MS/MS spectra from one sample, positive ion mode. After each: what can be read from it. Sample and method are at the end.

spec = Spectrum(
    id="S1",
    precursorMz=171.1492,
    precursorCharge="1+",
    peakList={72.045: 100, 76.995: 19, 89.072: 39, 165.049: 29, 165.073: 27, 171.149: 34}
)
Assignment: Composition C9H19N2O+; not identified further. Class: Organic carbonic acids and derivatives. Estimated probability 0.96. Observed at 14.6 min. Collision energy 30.
Possible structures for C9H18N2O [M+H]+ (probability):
- 12% 3-Cyclohexyl-1,1-dimethylurea, CN(C)C(=O)NC1CCCCC1
- 88% none of these
Peaks:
- 171.149 C9H19N2O+ precursor
- 89.072 C3H9N2O+
- 72.045 C3H6NO+

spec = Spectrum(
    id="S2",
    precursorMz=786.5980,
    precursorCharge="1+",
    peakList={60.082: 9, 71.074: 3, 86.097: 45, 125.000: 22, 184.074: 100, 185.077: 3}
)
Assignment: Lipid: PC 36:2 (C44H84NO8P, [M+H]+). Only the total of carbons and double bonds is known. Observed at 14.6 min. Collision energy 30.
Peaks:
- 184.074 C5H15NO4P+
- 125.000 C2H6O4P+
- 86.097 C5H12N+
- 60.082 C3H10N+

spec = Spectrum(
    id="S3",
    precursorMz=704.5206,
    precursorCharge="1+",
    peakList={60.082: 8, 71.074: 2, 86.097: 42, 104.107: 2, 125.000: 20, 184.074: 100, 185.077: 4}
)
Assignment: Level 3: PC 30:1 | C38H74NO8P | [M+H]+. Observed at 14.6 min. Collision energy 30.
Peaks:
- 184.074 C5H15NO4P+
- 125.000 C2H6O4P+
- 86.097 C5H12N+
- 60.082 C3H10N+

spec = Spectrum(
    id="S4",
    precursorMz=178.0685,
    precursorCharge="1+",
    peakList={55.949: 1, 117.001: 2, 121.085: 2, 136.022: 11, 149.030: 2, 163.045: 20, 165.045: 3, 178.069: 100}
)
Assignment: C10H12NS+; most likely C10H11NS as [M+H]+. No structure assigned. Estimated probability 0.77. Observed at 14.6 min. Collision energy 30.
Peaks:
- 178.069 C10H12NS+ precursor
- 163.045 C9H9NS+•
- 136.022 C7H6NS+

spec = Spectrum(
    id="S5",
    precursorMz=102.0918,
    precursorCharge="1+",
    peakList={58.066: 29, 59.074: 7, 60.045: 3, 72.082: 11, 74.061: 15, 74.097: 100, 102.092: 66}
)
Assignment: Composition C5H12NO+; not identified further. Estimated probability 0.94. Observed at 14.6 min. Collision energy 30.
Peaks:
- 102.092 C5H12NO+ precursor
- 74.097 C4H12N+
- 74.061 C3H8NO+
- 72.082 C4H10N+
- 58.066 C3H8N+

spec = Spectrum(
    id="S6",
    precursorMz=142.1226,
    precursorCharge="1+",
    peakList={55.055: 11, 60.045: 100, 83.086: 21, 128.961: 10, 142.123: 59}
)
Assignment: C8H16NO+; most likely C8H15NO as [M+H]+. No structure assigned. Estimated probability 0.91. Observed at 14.6 min. Collision energy 30.
Possible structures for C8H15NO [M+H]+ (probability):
- 47% N-Cyclohexylacetamide, CC(=O)NC1CCCCC1
- 53% none of these
Peaks:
- 142.123 C8H16NO+ precursor
- 83.086 C6H11+
- 60.045 C2H6NO+
- 55.055 C4H7+

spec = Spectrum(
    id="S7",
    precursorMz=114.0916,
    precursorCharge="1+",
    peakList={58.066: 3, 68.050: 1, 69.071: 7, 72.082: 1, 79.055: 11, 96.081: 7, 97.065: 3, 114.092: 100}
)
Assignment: Composition C6H12NO+; not identified further. Estimated probability 1.00. Observed at 14.6 min. Collision energy 30.
Peaks:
- 114.092 C6H12NO+ precursor
- 97.065 C6H9O+
- 96.081 C6H10N+
- 79.055 C6H7+
- 72.082 C4H10N+
- 69.071 C5H9+
- 68.050 C4H6N+
- 58.066 C3H8N+

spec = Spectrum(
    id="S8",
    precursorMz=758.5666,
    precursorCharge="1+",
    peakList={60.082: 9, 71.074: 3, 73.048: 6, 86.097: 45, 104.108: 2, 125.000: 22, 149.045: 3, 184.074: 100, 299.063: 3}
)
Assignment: phosphatidylcholine; PC 34:2; C42H80NO8P; [M+H]+. Observed at 14.6 min. Collision energy 30.
Peaks:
- 184.074 C5H15NO4P+
- 125.000 C2H6O4P+
- 86.097 C5H12N+
- 60.082 C3H10N+

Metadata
Sample origin: Homo sapiens
Instrument: Thermo Q Exactive Orbitrap
Method: positive mode, reversed phase
Strain: T24 bladder cancer cell line
Material: cultured cells
Time: 24 h
Run details: treatment: Hypoxia plus glucose restriction; sample source: T24 cells
Project: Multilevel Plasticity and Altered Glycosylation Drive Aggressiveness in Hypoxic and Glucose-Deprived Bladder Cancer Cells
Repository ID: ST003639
